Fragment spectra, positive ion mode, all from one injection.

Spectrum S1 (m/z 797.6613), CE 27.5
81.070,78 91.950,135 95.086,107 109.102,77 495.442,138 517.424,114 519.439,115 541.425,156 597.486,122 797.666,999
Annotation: Likely formula C49H90O6 ([M+Na]+, ion C49H90NaO6+). Likely class: Glycerolipids. Retention 19.7 min.
Fragment ions: 797.666 C49H90NaO6+ (precursor); 597.486 C37H66NaO4+; 541.425 C33H58NaO4+; 109.102 C8H13+; 95.086 C7H11+; 81.070 C6H9+

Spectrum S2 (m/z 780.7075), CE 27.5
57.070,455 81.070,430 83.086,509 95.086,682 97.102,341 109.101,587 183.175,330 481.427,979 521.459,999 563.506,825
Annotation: [M+NH4]+ of TG 45:1, C48H90O6 (rule-based lipid annotation). Only the total of carbons and double bonds is known. Retention 19.8 min.
Fragment ions: 563.506 C36H67O4+; 521.459 C33H61O4+; 481.427 C30H57O4+; 183.175 C12H23O+; 109.101 C8H13+; 97.102 C7H13+; 95.086 C7H11+; 83.086 C6H11+; 81.070 C6H9+; 57.070 C4H9+

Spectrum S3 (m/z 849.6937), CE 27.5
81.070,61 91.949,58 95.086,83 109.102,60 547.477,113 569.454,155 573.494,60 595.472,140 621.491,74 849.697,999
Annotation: Ion formula probably C53H94NaO6+. Retention 19.8 min.
Fragment ions: 849.697 C53H94NaO6+ (precursor); 621.491 C39H66NaO4+; 573.494 C37H65O4+; 547.477 C35H63O4+; 109.102 C8H13+; 95.086 C7H11+; 81.070 C6H9+

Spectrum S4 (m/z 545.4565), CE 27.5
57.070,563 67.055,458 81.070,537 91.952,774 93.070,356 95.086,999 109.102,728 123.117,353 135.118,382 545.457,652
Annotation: Ion formula C33H62NaO4+; adduct and structure open. Another ion of the same compound would help confirm this. Retention 19.8 min.
Fragment ions: 545.457 C33H62NaO4+ (precursor); 135.118 C10H15+; 123.117 C9H15+; 109.102 C8H13+; 95.086 C7H11+; 93.070 C7H9+; 81.070 C6H9+; 67.055 C5H7+; 57.070 C4H9+

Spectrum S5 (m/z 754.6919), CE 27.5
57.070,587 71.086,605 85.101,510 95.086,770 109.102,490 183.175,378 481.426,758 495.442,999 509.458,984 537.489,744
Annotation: Level 3: TG 43:0 | C46H88O6 | [M+NH4]+. Retention 19.9 min.
Fragment ions: 537.489 C34H65O4+; 509.458 C32H61O4+; 495.442 C31H59O4+; 481.426 C30H57O4+; 183.175 C12H23O+; 109.102 C8H13+; 95.086 C7H11+; 85.101 C6H13+; 71.086 C5H11+; 57.070 C4H9+

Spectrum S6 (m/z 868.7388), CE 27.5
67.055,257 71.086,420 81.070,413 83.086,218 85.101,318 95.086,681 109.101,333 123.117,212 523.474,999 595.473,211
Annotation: Level 3: TG 52:6 | C55H94O6 | [M+NH4]+. Retention 19.9 min.
Fragment ions: 595.473 C39H63O4+; 523.474 C33H63O4+; 123.117 C9H15+; 109.101 C8H13+; 95.086 C7H11+; 85.101 C6H13+; 83.086 C6H11+; 81.070 C6H9+; 71.086 C5H11+; 67.055 C5H7+

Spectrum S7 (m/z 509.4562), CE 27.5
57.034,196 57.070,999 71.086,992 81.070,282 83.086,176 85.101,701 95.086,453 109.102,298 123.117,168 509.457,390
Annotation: Ion formula probably C32H61O4+. Retention 19.9 min.
Fragment ions: 509.457 C32H61O4+ (precursor); 123.117 C9H15+; 109.102 C8H13+; 95.086 C7H11+; 85.101 C6H13+; 83.086 C6H11+; 81.070 C6H9+; 71.086 C5H11+; 57.070 C4H9+; 57.034 C3H5O+

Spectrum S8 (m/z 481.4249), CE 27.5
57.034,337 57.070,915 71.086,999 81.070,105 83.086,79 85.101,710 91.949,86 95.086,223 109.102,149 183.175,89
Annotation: Ion formula probably C30H57O4+. Retention 19.9 min.
Fragment ions: 183.175 C12H23O+; 109.102 C8H13+; 95.086 C7H11+; 85.101 C6H13+; 83.086 C6H11+; 81.070 C6H9+; 71.086 C5H11+; 57.070 C4H9+; 57.034 C3H5O+

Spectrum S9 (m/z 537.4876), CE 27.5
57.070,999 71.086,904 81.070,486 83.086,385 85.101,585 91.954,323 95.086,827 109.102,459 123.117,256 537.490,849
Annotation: Ion formula probably C34H65O4+. Retention 20.0 min.
Fragment ions: 537.490 C34H65O4+ (precursor); 123.117 C9H15+; 109.102 C8H13+; 95.086 C7H11+; 85.101 C6H13+; 83.086 C6H11+; 81.070 C6H9+; 71.086 C5H11+; 57.070 C4H9+

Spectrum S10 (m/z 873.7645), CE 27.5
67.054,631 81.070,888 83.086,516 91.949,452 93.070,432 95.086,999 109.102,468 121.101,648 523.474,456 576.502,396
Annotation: Ion formula C54H101N2O6+; adduct and structure open. Another ion of the same compound would help confirm this. Retention 20.0 min.
Fragment ions: 576.502 C36H66NO4+; 523.474 C33H63O4+; 121.101 C9H13+; 109.102 C8H13+; 95.086 C7H11+; 93.070 C7H9+; 83.086 C6H11+; 81.070 C6H9+; 67.054 C5H7+

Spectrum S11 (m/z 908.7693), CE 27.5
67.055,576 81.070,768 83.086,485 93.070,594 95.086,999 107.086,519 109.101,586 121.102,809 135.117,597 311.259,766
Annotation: Ion formula C58H102NO6+; adduct and structure open. Likely class: Glycerolipids. Retention 20.1 min.
Fragment ions: 311.259 C19H35O3+; 135.117 C10H15+; 121.102 C9H13+; 109.101 C8H13+; 107.086 C8H11+; 95.086 C7H11+; 93.070 C7H9+; 83.086 C6H11+; 81.070 C6H9+; 67.055 C5H7+

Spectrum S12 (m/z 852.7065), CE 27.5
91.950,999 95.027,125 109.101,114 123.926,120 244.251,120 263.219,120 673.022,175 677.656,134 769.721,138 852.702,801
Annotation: Unknown. Retention 20.1 min.

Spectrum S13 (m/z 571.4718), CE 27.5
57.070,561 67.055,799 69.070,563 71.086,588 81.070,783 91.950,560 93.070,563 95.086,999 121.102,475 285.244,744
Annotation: Ion formula C35H64NaO4+; adduct and structure open. Another ion of the same compound would help confirm this. Retention 20.1 min.
Fragment ions: 285.244 C17H33O3+; 121.102 C9H13+; 95.086 C7H11+; 93.070 C7H9+; 81.070 C6H9+; 71.086 C5H11+; 69.070 C5H9+; 67.055 C5H7+; 57.070 C4H9+

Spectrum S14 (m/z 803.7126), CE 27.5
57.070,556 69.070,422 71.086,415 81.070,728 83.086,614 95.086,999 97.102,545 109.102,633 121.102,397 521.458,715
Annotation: Likely formula C51H94O6 ([M+H]+, ion C51H95O6+). Likely class: Glycerolipids. Retention 20.2 min.
Fragment ions: 521.458 C33H61O4+; 121.102 C9H13+; 109.102 C8H13+; 97.102 C7H13+; 95.086 C7H11+; 83.086 C6H11+; 81.070 C6H9+; 71.086 C5H11+; 69.070 C5H9+; 57.070 C4H9+

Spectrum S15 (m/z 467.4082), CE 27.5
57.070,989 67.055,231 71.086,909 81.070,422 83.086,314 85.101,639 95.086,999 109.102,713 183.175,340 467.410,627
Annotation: Ion formula C29H55O4+; adduct and structure open. Likely class: Glycerolipids. May be an in-source fragment. Retention 20.2 min.
Fragment ions: 467.410 C29H55O4+ (precursor); 183.175 C12H23O+; 109.102 C8H13+; 95.086 C7H11+; 85.101 C6H13+; 83.086 C6H11+; 81.070 C6H9+; 71.086 C5H11+; 67.055 C5H7+; 57.070 C4H9+

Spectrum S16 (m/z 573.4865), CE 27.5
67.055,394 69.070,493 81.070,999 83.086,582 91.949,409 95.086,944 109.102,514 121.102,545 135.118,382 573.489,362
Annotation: Precursor ion composition C37H65O4+; no structure assigned. Retention 20.2 min.
Fragment ions: 573.489 C37H65O4+ (precursor); 135.118 C10H15+; 121.102 C9H13+; 109.102 C8H13+; 95.086 C7H11+; 83.086 C6H11+; 81.070 C6H9+; 69.070 C5H9+; 67.055 C5H7+

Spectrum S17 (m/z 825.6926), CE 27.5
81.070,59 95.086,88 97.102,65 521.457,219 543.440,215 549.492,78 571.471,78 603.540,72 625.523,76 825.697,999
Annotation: Likely formula C51H94O6 ([M+Na]+, ion C51H94NaO6+). Likely class: Glycerolipids. Retention 20.2 min.
Fragment ions: 825.697 C51H94NaO6+ (precursor); 625.523 C39H70NaO4+; 603.540 C39H71O4+; 549.492 C35H65O4+; 97.102 C7H13+; 95.086 C7H11+; 81.070 C6H9+

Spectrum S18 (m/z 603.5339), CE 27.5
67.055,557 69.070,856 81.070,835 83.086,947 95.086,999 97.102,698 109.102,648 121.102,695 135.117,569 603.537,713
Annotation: Ion formula C39H71O4+; adduct and structure open. Likely class: Glycerolipids. Retention 20.2 min.
Fragment ions: 603.537 C39H71O4+ (precursor); 135.117 C10H15+; 121.102 C9H13+; 109.102 C8H13+; 97.102 C7H13+; 95.086 C7H11+; 83.086 C6H11+; 81.070 C6H9+; 69.070 C5H9+; 67.055 C5H7+

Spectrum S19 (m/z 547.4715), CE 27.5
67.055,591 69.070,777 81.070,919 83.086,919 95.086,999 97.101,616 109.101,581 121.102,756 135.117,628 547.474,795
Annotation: Ion formula C35H63O4+; adduct and structure open. Likely class: Glycerolipids. Retention 20.2 min.
Fragment ions: 547.474 C35H63O4+ (precursor); 135.117 C10H15+; 121.102 C9H13+; 109.101 C8H13+; 97.101 C7H13+; 95.086 C7H11+; 83.086 C6H11+; 81.070 C6H9+; 69.070 C5H9+; 67.055 C5H7+

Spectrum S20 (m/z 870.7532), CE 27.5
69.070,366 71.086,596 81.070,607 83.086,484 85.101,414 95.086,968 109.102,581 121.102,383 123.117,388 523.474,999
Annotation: Ion formula C55H100NO6+; adduct and structure open. Likely class: Glycerolipids. Retention 20.3 min.
Fragment ions: 523.474 C33H63O4+; 123.117 C9H15+; 121.102 C9H13+; 109.102 C8H13+; 95.086 C7H11+; 85.101 C6H13+; 83.086 C6H11+; 81.070 C6H9+; 71.086 C5H11+; 69.070 C5H9+

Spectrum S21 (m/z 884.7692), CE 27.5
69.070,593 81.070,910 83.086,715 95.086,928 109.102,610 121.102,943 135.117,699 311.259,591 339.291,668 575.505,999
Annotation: Level 3: TG 53:5 | C56H98O6 | [M+NH4]+. Sum composition; the individual chains are not resolved. Retention 20.3 min.
Fragment ions: 575.505 C37H67O4+; 339.291 C21H39O3+; 311.259 C19H35O3+; 135.117 C10H15+; 121.102 C9H13+; 109.102 C8H13+; 95.086 C7H11+; 83.086 C6H11+; 81.070 C6H9+; 69.070 C5H9+

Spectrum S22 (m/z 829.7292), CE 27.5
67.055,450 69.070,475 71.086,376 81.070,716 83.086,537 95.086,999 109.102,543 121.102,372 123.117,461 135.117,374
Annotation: Ion formula probably C53H97O6+. Retention 20.3 min.
Fragment ions: 135.117 C10H15+; 123.117 C9H15+; 121.102 C9H13+; 109.102 C8H13+; 95.086 C7H11+; 83.086 C6H11+; 81.070 C6H9+; 71.086 C5H11+; 69.070 C5H9+; 67.055 C5H7+

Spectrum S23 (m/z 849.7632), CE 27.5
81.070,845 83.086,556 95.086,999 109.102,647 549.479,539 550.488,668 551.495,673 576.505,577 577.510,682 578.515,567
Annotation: Ion formula C52H101N2O6+; adduct and structure open. Another ion of the same compound would help confirm this. Retention 20.3 min.
Fragment ions: 578.515 C36H68NO4+; 576.505 C36H66NO4+; 550.488 C34H64NO4+; 109.102 C8H13+; 95.086 C7H11+; 83.086 C6H11+; 81.070 C6H9+

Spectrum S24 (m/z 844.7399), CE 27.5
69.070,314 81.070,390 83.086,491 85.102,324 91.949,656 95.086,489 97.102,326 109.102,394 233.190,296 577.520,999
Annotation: Likely formula C53H94O6 ([M+NH4]+, ion C53H98NO6+). Likely class: Glycerolipids. Retention 20.4 min.
Fragment ions: 577.520 C37H69O4+; 233.190 C16H25O+; 109.102 C8H13+; 97.102 C7H13+; 95.086 C7H11+; 85.102 C6H13+; 83.086 C6H11+; 81.070 C6H9+; 69.070 C5H9+

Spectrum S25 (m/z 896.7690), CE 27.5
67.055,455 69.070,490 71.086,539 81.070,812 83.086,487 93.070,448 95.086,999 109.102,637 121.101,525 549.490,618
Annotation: Ion formula C57H102NO6+; adduct and structure open. Likely class: Glycerolipids. Retention 20.4 min.
Fragment ions: 549.490 C35H65O4+; 121.101 C9H13+; 109.102 C8H13+; 95.086 C7H11+; 93.070 C7H9+; 83.086 C6H11+; 81.070 C6H9+; 71.086 C5H11+; 69.070 C5H9+; 67.055 C5H7+

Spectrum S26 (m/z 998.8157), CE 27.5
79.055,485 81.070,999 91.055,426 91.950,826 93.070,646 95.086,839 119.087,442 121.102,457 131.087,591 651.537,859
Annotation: Ion formula C65H108NO6+; adduct and structure open. Likely class: Glycerolipids. Retention 20.4 min.
Fragment ions: 651.537 C43H71O4+; 131.087 C10H11+; 121.102 C9H13+; 119.087 C9H11+; 95.086 C7H11+; 93.070 C7H9+; 91.055 C7H7+; 81.070 C6H9+; 79.055 C6H7+

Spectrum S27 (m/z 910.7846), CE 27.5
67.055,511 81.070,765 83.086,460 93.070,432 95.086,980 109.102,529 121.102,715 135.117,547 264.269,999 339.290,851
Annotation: Ion formula C58H104NO6+; adduct and structure open. Likely class: Glycerolipids. Retention 20.5 min.
Fragment ions: 339.290 C21H39O3+; 264.269 C18H34N+; 135.117 C10H15+; 121.102 C9H13+; 109.102 C8H13+; 95.086 C7H11+; 93.070 C7H9+; 83.086 C6H11+; 81.070 C6H9+; 67.055 C5H7+

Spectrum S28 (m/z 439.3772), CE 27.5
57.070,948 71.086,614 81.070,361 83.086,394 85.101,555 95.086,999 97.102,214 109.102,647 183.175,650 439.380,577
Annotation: Ion formula C27H51O4+; adduct and structure open. Likely class: Glycerolipids. May be an in-source fragment. Retention 20.5 min.
Fragment ions: 439.380 C27H51O4+ (precursor); 183.175 C12H23O+; 109.102 C8H13+; 97.102 C7H13+; 95.086 C7H11+; 85.101 C6H13+; 83.086 C6H11+; 81.070 C6H9+; 71.086 C5H11+; 57.070 C4H9+

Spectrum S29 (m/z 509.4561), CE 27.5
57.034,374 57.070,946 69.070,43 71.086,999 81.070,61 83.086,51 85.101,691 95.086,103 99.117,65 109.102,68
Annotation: Ion formula probably C32H61O4+. Retention 20.5 min.
Fragment ions: 109.102 C8H13+; 99.117 C7H15+; 95.086 C7H11+; 85.101 C6H13+; 83.086 C6H11+; 81.070 C6H9+; 71.086 C5H11+; 69.070 C5H9+; 57.070 C4H9+; 57.034 C3H5O+

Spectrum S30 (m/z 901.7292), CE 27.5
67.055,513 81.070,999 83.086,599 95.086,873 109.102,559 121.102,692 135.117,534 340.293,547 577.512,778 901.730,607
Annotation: Ion formula probably C57H98NaO6+. Retention 20.5 min.
Fragment ions: 901.730 C57H98NaO6+ (precursor); 135.117 C10H15+; 121.102 C9H13+; 109.102 C8H13+; 95.086 C7H11+; 83.086 C6H11+; 81.070 C6H9+; 67.055 C5H7+

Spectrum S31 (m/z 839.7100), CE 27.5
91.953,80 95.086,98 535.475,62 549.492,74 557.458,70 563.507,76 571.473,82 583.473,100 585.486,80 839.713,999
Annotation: Likely formula C52H96O6 ([M+Na]+, ion C52H96NaO6+). Likely class: Glycerolipids. Retention 20.6 min.
Fragment ions: 839.713 C52H96NaO6+ (precursor); 583.473 C36H64NaO4+; 549.492 C35H65O4+; 95.086 C7H11+

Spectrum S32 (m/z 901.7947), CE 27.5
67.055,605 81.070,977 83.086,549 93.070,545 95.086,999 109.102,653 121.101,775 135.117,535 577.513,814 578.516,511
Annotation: Ion formula C56H105N2O6+; adduct and structure open. Another ion of the same compound would help confirm this. Retention 20.6 min.
Fragment ions: 578.516 C36H68NO4+; 577.513 C32H69N2O6+; 135.117 C10H15+; 121.101 C9H13+; 109.102 C8H13+; 95.086 C7H11+; 93.070 C7H9+; 83.086 C6H11+; 81.070 C6H9+; 67.055 C5H7+

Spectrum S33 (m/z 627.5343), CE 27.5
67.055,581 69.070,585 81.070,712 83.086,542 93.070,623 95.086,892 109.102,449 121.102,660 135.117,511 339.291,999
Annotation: Ion formula C41H71O4+; adduct and structure open. Likely class: Glycerolipids. Retention 20.6 min.
Fragment ions: 339.291 C21H39O3+; 135.117 C10H15+; 121.102 C9H13+; 109.102 C8H13+; 95.086 C7H11+; 93.070 C7H9+; 83.086 C6H11+; 81.070 C6H9+; 69.070 C5H9+; 67.055 C5H7+

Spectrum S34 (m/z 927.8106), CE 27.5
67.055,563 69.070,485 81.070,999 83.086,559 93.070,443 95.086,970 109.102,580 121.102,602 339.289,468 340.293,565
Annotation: Ion formula C58H107N2O6+; adduct and structure open. Another ion of the same compound would help confirm this. Retention 20.6 min.
Fragment ions: 339.289 C21H39O3+; 121.102 C9H13+; 109.102 C8H13+; 95.086 C7H11+; 93.070 C7H9+; 83.086 C6H11+; 81.070 C6H9+; 69.070 C5H9+; 67.055 C5H7+

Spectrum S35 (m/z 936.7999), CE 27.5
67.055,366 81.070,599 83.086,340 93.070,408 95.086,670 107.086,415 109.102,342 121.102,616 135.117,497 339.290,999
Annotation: triacylglycerol; TG 57:7; C60H102O6; [M+NH4]+. Retention 20.6 min.
Fragment ions: 339.290 C21H39O3+; 135.117 C10H15+; 121.102 C9H13+; 109.102 C8H13+; 107.086 C8H11+; 95.086 C7H11+; 93.070 C7H9+; 83.086 C6H11+; 81.070 C6H9+; 67.055 C5H7+

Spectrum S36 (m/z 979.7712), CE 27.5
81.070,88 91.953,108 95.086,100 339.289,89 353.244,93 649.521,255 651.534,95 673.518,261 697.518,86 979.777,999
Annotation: Ion formula probably C63H104NaO6+. Retention 20.6 min.
Fragment ions: 979.777 C63H104NaO6+ (precursor); 353.244 C22H34NaO2+; 95.086 C7H11+; 81.070 C6H9+

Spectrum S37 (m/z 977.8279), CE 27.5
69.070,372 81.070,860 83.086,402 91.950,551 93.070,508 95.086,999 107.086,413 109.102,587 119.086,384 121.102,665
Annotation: Ion formula C62H109N2O6+; adduct and structure open. Another ion of the same compound would help confirm this. Retention 20.6 min.
Fragment ions: 121.102 C9H13+; 119.086 C9H11+; 109.102 C8H13+; 107.086 C8H11+; 95.086 C7H11+; 93.070 C7H9+; 83.086 C6H11+; 81.070 C6H9+; 69.070 C5H9+

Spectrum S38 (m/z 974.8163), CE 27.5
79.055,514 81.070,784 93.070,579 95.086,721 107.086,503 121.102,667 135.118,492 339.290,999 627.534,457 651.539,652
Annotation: Level 3: TG 60:9 | C63H104O6 | [M+NH4]+. Retention 20.7 min.
Fragment ions: 651.539 C43H71O4+; 627.534 C41H71O4+; 339.290 C21H39O3+; 135.118 C10H15+; 121.102 C9H13+; 107.086 C8H11+; 95.086 C7H11+; 93.070 C7H9+; 81.070 C6H9+; 79.055 C6H7+

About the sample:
Sample origin: Mus musculus
Mass spectrometer: Thermo Q Exactive Orbitrap
Medium: linoleic acid-enriched diet
Material: blood plasma
Treatment: vehicle
Sample metadata: chromatography: Reversed phase; Thermo Acclaim C30 (150 x 2.1mm,3um); sample source: Plasma; diet: LA
Study: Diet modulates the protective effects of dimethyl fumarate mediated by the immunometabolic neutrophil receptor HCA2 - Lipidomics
